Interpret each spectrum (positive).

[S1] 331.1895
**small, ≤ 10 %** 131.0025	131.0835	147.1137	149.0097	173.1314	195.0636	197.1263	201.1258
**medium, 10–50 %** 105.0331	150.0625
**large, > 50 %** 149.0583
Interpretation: Composition C20H27O4+; not identified further. It comes off at 373 s.
Annotated peaks: 105.0331 C7H5O+; 149.0583 C9H9O2+ (loss of C11H18O2); 201.1258 C14H17O+ (loss of C6H10O3)

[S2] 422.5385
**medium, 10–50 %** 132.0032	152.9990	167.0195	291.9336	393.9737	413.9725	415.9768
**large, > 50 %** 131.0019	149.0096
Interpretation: Not annotated. It comes off at 805 s.

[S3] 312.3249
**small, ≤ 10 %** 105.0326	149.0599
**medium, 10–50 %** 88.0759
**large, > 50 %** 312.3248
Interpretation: Likely formula C20H41NO ([M+H]+, ion C20H42NO+). It comes off at 564 s.
Structure candidates for C20H41NO [M+H]+, most likely first: 0.06 N-hexadecylbutanamide, CCCCCCCCCCCCCCCCNC(=O)CCC; 0.04 4-hexadecylmorpholine, CCCCCCCCCCCCCCCCN1CCOCC1; 0.04 N-hexadecyl-2-methylpropanamide, CCCCCCCCCCCCCCCCNC(=O)C(C)C; 0.86 something else
Annotated peaks: 88.0759 C4H10NO+; 312.3248 precursor

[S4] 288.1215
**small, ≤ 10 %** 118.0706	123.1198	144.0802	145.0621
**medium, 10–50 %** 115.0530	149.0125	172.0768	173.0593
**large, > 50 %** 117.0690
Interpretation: Composition C16H18NO4+; not identified further. It comes off at 301 s.
Annotated peaks: 115.0530 C9H7+ (loss of C7H11NO4); 117.0690 C9H9+ (loss of C7H9NO4); 144.0802 C10H10N+ (loss of C6H8O4); 173.0593 C11H9O2+ (loss of C5H9NO2)

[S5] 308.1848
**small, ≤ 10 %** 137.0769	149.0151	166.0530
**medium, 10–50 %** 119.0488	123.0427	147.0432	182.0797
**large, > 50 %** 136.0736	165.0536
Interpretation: Level 2: Tyr-C8:0 | C17H25NO4 | [M+H]+ | C(c1ccc(O)cc1)C(NC(=O)CCCCCCC)C(=O)O. (Organic acids and derivatives > Carboxylic acids and derivatives). It comes off at 319 s.
Annotated peaks: 119.0488 C8H7O+ (loss of C9H19NO3); 123.0427 C7H7O2+ (loss of C10H19NO2); 147.0432 C9H7O2+ (loss of C8H19NO2); 165.0536 C9H9O3+ (loss of C8H17NO); 182.0797 C9H12NO3+ (loss of C8H14O)

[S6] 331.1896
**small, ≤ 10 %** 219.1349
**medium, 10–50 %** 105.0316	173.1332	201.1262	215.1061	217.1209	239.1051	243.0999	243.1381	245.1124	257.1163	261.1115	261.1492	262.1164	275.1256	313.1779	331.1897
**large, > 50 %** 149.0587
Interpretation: Composition C20H27O4+; not identified further. It comes off at 406 s.
Structure candidates for C20H26O4 [M+H]+, most likely first: 0.10 CCC(=O)C1=C(O)C(C)(CC=C(C)C)C2=C(C=CC(C)(C)O2)C1=O; 0.90 something else
Annotated peaks: 149.0587 C9H9O2+ (loss of C11H18O2); 201.1262 C14H17O+ (loss of C6H10O3); 215.1061 C14H15O2+ (loss of C6H12O2); 217.1209 C14H17O2+ (loss of C6H10O2); 243.0999 C15H15O3+ (loss of C5H12O); 257.1163 C16H17O3+ (loss of C4H10O); 261.1115 C15H17O4+ (loss of C5H10); 262.1164 C15H18O4+•; 275.1256 C16H19O4+ (loss of C4H8); 313.1779 C20H25O3+ (loss of H2O); 331.1897 precursor

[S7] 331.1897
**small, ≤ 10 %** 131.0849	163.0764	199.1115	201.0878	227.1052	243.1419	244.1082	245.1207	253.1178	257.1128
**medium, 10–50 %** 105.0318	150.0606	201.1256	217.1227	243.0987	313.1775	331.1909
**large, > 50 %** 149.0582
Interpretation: Composition C20H27O4+; not identified further. It comes off at 408 s.
Annotated peaks: 105.0318 C7H5O+; 131.0849 C10H11+; 149.0582 C9H9O2+ (loss of C11H18O2); 199.1115 C14H15O+ (loss of C6H12O3); 201.1256 C14H17O+ (loss of C6H10O3); 227.1052 C15H15O2+ (loss of C5H12O2); 243.0987 C15H15O3+ (loss of C5H12O); 313.1775 C20H25O3+ (loss of H2O); 331.1909 precursor

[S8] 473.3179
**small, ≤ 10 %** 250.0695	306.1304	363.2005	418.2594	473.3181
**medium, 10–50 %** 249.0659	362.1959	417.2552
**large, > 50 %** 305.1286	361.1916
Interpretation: Likely formula C29H45O3P ([M+H]+, ion C29H46O3P+). It comes off at 588 s.
Structure candidates for C29H45O3P [M+H]+, most likely first: 0.25 CC(C)(C)c1ccc(OP(C)(=O)Oc2ccc(C(C)(C)C)cc2C(C)(C)C)c(C(C)(C)C)c1; 0.14 bis(2,4-ditert-butylphenyl) methyl phosphite, COP(Oc1ccc(C(C)(C)C)cc1C(C)(C)C)Oc1ccc(C(C)(C)C)cc1C(C)(C)C; 0.11 Cc1cc(C(C)(C)C)c(OP(O)Oc2ccc(C(C)(C)C)cc2C(C)(C)C)c(C(C)(C)C)c1; 0.50 something else
Annotated peaks: 249.0659 C13H14O3P+; 305.1286 C17H22O3P+ (loss of C12H24); 361.1916 C21H30O3P+ (loss of C8H16); 417.2552 C25H38O3P+ (loss of C4H8); 473.3181 precursor

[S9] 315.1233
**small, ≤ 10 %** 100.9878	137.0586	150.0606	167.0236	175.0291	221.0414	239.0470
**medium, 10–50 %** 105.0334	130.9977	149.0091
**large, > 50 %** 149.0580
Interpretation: Diethylene glycol dibenzoate, O=C(OCCOCCOC(=O)c1ccccc1)c1ccccc1 or a close isomer (C18H18O5, [M+H]+). It comes off at 346 s.
Structure candidates for C18H18O5 [M+H]+, most likely first: 0.41 Diethylene glycol dibenzoate, O=C(OCCOCCOC(=O)c1ccccc1)c1ccccc1; 0.59 something else
Annotated peaks: 105.0334 C7H5O+; 130.9977 C4H3O5+ (loss of C14H16); 137.0586 C8H9O2+ (loss of C10H10O3); 149.0580 C9H9O2+ (loss of C9H10O3)

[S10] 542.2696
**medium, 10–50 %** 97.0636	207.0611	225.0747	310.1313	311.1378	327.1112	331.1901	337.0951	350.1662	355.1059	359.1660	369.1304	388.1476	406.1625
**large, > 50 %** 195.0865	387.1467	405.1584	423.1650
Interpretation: Unassigned. It comes off at 407 s.

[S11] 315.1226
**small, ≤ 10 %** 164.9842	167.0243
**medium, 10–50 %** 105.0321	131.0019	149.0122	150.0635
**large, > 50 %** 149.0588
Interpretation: Diethylene glycol dibenzoate, O=C(OCCOCCOC(=O)c1ccccc1)c1ccccc1 or a close isomer (C18H18O5, [M+H]+). It comes off at 831 s.
Structure candidates for C18H18O5 [M+H]+, most likely first: 0.41 Diethylene glycol dibenzoate, O=C(OCCOCCOC(=O)c1ccccc1)c1ccccc1; 0.59 something else
Annotated peaks: 105.0321 C7H5O+; 149.0588 C9H9O2+ (loss of C9H10O3)

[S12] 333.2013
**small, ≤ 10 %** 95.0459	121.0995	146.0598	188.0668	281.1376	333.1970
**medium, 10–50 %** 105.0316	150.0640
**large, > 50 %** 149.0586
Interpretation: Unassigned. It comes off at 361 s.

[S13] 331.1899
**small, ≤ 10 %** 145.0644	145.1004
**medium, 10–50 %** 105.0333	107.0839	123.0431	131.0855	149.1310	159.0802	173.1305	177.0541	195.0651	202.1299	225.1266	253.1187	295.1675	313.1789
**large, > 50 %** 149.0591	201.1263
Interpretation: Likely formula C20H26O4 ([M+H]+, ion C20H27O4+). It comes off at 399 s.
Annotated peaks: 105.0333 C7H5O+; 107.0839 C8H11+; 123.0431 C7H7O2+; 131.0855 C10H11+; 145.0644 C10H9O+ (loss of C10H18O3); 145.1004 C11H13+ (loss of C9H14O4); 149.0591 C9H9O2+ (loss of C11H18O2); 149.1310 C11H17+ (loss of C9H10O4); 159.0802 C11H11O+ (loss of C9H16O3); 173.1305 C13H17+ (loss of C7H10O4); 177.0541 C10H9O3+ (loss of C10H18O); 195.0651 C10H11O4+ (loss of C10H16); 201.1263 C14H17O+ (loss of C6H10O3); 225.1266 C16H17O+ (loss of C4H10O3); 295.1675 C20H23O2+ (loss of 2 H2O); 313.1789 C20H25O3+ (loss of H2O)

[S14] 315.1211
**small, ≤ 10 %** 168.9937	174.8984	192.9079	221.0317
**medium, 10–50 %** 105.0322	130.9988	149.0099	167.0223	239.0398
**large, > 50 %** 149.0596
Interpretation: Diethylene glycol dibenzoate, O=C(OCCOCCOC(=O)c1ccccc1)c1ccccc1 or a close isomer (C18H18O5, [M+H]+). It comes off at 809 s.
Structure candidates for C18H18O5 [M+H]+, most likely first: 0.41 Diethylene glycol dibenzoate, O=C(OCCOCCOC(=O)c1ccccc1)c1ccccc1; 0.59 something else
Annotated peaks: 105.0322 C7H5O+; 149.0596 C9H9O2+ (loss of C9H10O3)

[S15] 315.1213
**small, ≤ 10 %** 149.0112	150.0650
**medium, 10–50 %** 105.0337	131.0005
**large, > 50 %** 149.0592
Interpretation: Diethylene glycol dibenzoate, O=C(OCCOCCOC(=O)c1ccccc1)c1ccccc1 or a close isomer (C18H18O5, [M+H]+). It comes off at 394 s.
Structure candidates for C18H18O5 [M+H]+, most likely first: 0.41 Diethylene glycol dibenzoate, O=C(OCCOCCOC(=O)c1ccccc1)c1ccccc1; 0.59 something else
Annotated peaks: 105.0337 C7H5O+; 149.0592 C9H9O2+ (loss of C9H10O3)

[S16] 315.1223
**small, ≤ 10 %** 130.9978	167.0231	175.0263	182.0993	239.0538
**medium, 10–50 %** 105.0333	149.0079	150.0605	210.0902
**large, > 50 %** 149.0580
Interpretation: Diethylene glycol dibenzoate, O=C(OCCOCCOC(=O)c1ccccc1)c1ccccc1 or a close isomer (C18H18O5, [M+H]+). It comes off at 375 s.
Structure candidates for C18H18O5 [M+H]+, most likely first: 0.41 Diethylene glycol dibenzoate, O=C(OCCOCCOC(=O)c1ccccc1)c1ccccc1; 0.59 something else
Annotated peaks: 105.0333 C7H5O+; 149.0580 C9H9O2+ (loss of C9H10O3)

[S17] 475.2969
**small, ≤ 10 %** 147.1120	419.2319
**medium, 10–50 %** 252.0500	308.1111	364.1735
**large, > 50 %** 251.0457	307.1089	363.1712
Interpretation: Likely formula C28H43O4P ([M+H]+, ion C28H44O4P+). Likely class: Organic phosphoric acids and derivatives. It comes off at 501 s.
Structure candidates for C28H43O4P [M+H]+, most likely first: 0.30 bis(2,4-ditert-butylphenyl) hydrogen phosphate, CC(C)(C)c1ccc(OP(=O)(O)Oc2ccc(C(C)(C)C)cc2C(C)(C)C)c(C(C)(C)C)c1; 0.07 bis(2,6-ditert-butylphenyl) hydrogen phosphate, CC(C)(C)c1cccc(C(C)(C)C)c1OP(=O)(O)Oc1c(C(C)(C)C)cccc1C(C)(C)C; 0.04 CC(C)(C)CC(C)(C)c1ccc(OP(=O)(O)Oc2ccc(C(C)(C)CC(C)(C)C)cc2)cc1; 0.03 bis(3,5-ditert-butylphenyl) hydrogen phosphate, CC(C)(C)c1cc(OP(=O)(O)Oc2cc(C(C)(C)C)cc(C(C)(C)C)c2)cc(C(C)(C)C)c1; 0.56 something else
Annotated peaks: 251.0457 C12H12O4P+; 307.1089 C16H20O4P+ (loss of C12H24); 363.1712 C20H28O4P+ (loss of C8H16); 419.2319 C24H36O4P+ (loss of C4H8)

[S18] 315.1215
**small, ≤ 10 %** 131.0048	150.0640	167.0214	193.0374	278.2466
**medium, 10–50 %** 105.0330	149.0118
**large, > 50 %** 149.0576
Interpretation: Diethylene glycol dibenzoate, O=C(OCCOCCOC(=O)c1ccccc1)c1ccccc1 or a close isomer (C18H18O5, [M+H]+). It comes off at 297 s.
Structure candidates for C18H18O5 [M+H]+, most likely first: 0.41 Diethylene glycol dibenzoate, O=C(OCCOCCOC(=O)c1ccccc1)c1ccccc1; 0.59 something else
Annotated peaks: 105.0330 C7H5O+; 149.0576 C9H9O2+ (loss of C9H10O3)

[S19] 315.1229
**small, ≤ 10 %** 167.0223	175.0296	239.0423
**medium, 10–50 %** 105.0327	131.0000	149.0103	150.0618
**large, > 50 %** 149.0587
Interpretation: Diethylene glycol dibenzoate, O=C(OCCOCCOC(=O)c1ccccc1)c1ccccc1 or a close isomer (C18H18O5, [M+H]+). It comes off at 840 s.
Structure candidates for C18H18O5 [M+H]+, most likely first: 0.41 Diethylene glycol dibenzoate, O=C(OCCOCCOC(=O)c1ccccc1)c1ccccc1; 0.59 something else
Annotated peaks: 105.0327 C7H5O+; 149.0587 C9H9O2+ (loss of C9H10O3)

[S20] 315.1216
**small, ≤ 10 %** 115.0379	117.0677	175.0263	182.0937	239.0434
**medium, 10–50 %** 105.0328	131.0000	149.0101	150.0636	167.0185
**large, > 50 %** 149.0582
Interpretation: Diethylene glycol dibenzoate, O=C(OCCOCCOC(=O)c1ccccc1)c1ccccc1 or a close isomer (C18H18O5, [M+H]+). It comes off at 377 s.
Structure candidates for C18H18O5 [M+H]+, most likely first: 0.41 Diethylene glycol dibenzoate, O=C(OCCOCCOC(=O)c1ccccc1)c1ccccc1; 0.59 something else
Annotated peaks: 105.0328 C7H5O+; 115.0379 C5H7O3+; 149.0582 C9H9O2+ (loss of C9H10O3)

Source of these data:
Source given for the study: food metagenome
Acquired on: maXis
Extract: ethanol-water
Method: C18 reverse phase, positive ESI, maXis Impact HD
Material: beverage
Study: GFOP - Food - Plate1-26;28
